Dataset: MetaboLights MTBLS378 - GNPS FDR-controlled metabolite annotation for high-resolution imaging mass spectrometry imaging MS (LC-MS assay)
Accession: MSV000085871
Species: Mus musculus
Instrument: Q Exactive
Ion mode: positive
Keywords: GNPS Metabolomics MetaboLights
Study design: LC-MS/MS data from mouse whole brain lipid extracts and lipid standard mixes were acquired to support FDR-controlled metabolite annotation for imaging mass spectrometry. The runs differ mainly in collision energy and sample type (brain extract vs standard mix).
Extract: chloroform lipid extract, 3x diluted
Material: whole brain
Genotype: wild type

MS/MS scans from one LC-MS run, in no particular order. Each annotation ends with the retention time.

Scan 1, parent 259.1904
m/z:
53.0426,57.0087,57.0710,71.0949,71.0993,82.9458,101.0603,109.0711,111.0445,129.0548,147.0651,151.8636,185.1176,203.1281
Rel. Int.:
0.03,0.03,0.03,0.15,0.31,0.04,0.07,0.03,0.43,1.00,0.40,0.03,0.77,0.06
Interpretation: [M+H]+ of C14H26O4. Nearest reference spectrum dibutyladipate, CCCCOC(=O)CCCCC(=O)OCCCC; the fit is partial, so an isomer is as likely. RT = 9.85 min.
Peak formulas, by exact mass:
m/z 203.1281 C10H19O4+ (loss of C4H8)
m/z 185.1176 C10H17O3+ (loss of C4H10O)
m/z 147.0651 C6H11O4+
m/z 129.0548 C6H9O3+
m/z 111.0445 C6H7O2+
m/z 101.0603 C5H9O2+

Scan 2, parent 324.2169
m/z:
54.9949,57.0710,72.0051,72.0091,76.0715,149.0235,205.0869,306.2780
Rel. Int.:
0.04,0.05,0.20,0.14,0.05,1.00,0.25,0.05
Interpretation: Ion formula C18H30NO4+; adduct and structure open. (p = 0.98). RT = 9.86 min.
Peak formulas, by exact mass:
m/z 149.0235 C8H5O3+

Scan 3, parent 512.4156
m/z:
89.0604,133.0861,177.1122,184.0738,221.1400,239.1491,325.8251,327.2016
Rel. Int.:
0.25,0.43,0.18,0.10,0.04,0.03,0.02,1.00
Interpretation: C26H58NO8+; most likely C26H54O8 as [M+NH4]+. No structure assigned. Likely class: Organooxygen compounds. (p = 0.95). RT = 9.98 min.
Structure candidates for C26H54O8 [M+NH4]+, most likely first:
Dodecylheptaglycol, CCCCCCCCCCCCOCCOCCOCCOCCOCCOCCOCCO, p=14%
CCCCCCCCCCC(C)OCCOCCOCCOCCOCCOCCOCCO (in silico), p=7%
CCCCCCCC(CCCC)OCCOCCOCCOCCOCCOCCOCCO, p=6%
none of these, p=73%
Peak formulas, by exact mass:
m/z 327.2016 C14H31O8+
m/z 177.1122 C8H17O4+
m/z 133.0861 C6H13O3+
m/z 89.0604 C4H9O2+

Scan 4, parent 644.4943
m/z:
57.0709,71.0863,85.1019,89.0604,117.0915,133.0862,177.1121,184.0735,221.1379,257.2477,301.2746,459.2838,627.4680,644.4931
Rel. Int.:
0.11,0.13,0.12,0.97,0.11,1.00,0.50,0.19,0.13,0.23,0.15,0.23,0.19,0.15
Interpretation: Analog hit: Polidocanol | CCCCCCCCCCCCOCCOCCOCCOCCOCCOCCOCCOCCOCCO | [M+NH4]+ | delta +44.0262 | +C2H4O. So [M+NH4]+ of C32H66O11. The scaffold is a hypothesis. RT = 10.61 min.
Peak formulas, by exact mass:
m/z 644.4931 C32H70NO11+ precursor
m/z 627.4680 C32H67O11+ (loss of NH3)
m/z 301.2746 C18H37O3+
m/z 257.2477 C16H33O2+
m/z 221.1379 C10H21O5+
m/z 177.1121 C8H17O4+
m/z 133.0862 C6H13O3+
m/z 117.0915 C6H13O2+
m/z 89.0604 C4H9O2+
m/z 85.1019 C6H13+
m/z 71.0863 C5H11+
m/z 57.0709 C4H9+

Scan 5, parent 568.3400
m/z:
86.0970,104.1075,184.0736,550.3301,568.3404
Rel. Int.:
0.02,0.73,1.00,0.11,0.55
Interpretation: Lipid: LPC 22:6 (C30H50NO7P, [M+H]+). The chain is known only by its carbons and double bonds. RT = 9.88 min.
Peak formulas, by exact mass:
m/z 568.3404 C30H51NO7P+ precursor
m/z 550.3301 C30H49NO6P+ (loss of H2O)
m/z 104.1075 C5H14NO+

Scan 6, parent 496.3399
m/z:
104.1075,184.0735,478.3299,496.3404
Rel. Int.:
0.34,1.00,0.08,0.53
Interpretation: Ion formula C24H51NO7P+; adduct and structure open. (p = 0.99). RT = 10.53 min.
Peak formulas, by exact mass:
m/z 496.3404 C24H51NO7P+ precursor
m/z 478.3299 C24H49NO6P+ (loss of H2O)
m/z 104.1075 C5H14NO+

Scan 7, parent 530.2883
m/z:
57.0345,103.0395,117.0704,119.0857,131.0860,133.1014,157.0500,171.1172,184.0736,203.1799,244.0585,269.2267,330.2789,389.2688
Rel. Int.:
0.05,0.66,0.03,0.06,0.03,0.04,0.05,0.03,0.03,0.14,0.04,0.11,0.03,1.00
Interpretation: Ion formula C26H45NO8P+; adduct and structure open. (p = 0.98). RT = 10.53 min.
Peak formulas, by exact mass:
m/z 389.2688 C24H37O4+
m/z 269.2267 C20H29+
m/z 203.1799 C15H23+
m/z 157.0500 C7H9O4+
m/z 119.0857 C9H11+
m/z 103.0395 C4H7O3+
m/z 57.0345 C3H5O+

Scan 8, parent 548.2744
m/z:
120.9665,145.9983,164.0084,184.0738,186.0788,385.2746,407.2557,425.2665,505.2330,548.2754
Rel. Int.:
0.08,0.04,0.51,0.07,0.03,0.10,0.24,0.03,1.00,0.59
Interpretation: Ion formula C27H44NNaO7P+; adduct and structure open. (p = 0.98). RT = 9.93 min.
Peak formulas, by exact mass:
m/z 548.2754 C27H44NNaO7P+ precursor
m/z 505.2330 C25H39NaO7P+ (loss of C2H5N)
m/z 407.2557 C25H36NaO3+
m/z 385.2746 C25H37O3+
m/z 164.0084 C2H8NNaO4P+

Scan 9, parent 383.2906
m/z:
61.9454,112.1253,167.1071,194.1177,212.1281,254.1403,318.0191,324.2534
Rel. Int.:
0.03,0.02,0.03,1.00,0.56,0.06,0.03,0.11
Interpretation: Ion formula C21H39N2O4+; adduct and structure open. (p = 1.00). RT = 10.54 min.
Peak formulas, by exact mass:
m/z 324.2534 C19H34NO3+ (loss of C2H5NO)
m/z 212.1281 C11H18NO3+
m/z 194.1177 C11H16NO2+

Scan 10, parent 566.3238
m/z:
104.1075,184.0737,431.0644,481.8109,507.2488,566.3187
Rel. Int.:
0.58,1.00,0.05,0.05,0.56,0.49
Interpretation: Ion formula C28H50NNaO7P+; adduct and structure open. Likely class: Glycerophospholipids. (p = 1.00). RT = 10.22 min.
Peak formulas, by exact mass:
m/z 566.3187 C28H50NNaO7P+ precursor
m/z 507.2488 C25H41NaO7P+ (loss of C3H9N)
m/z 104.1075 C5H14NO+
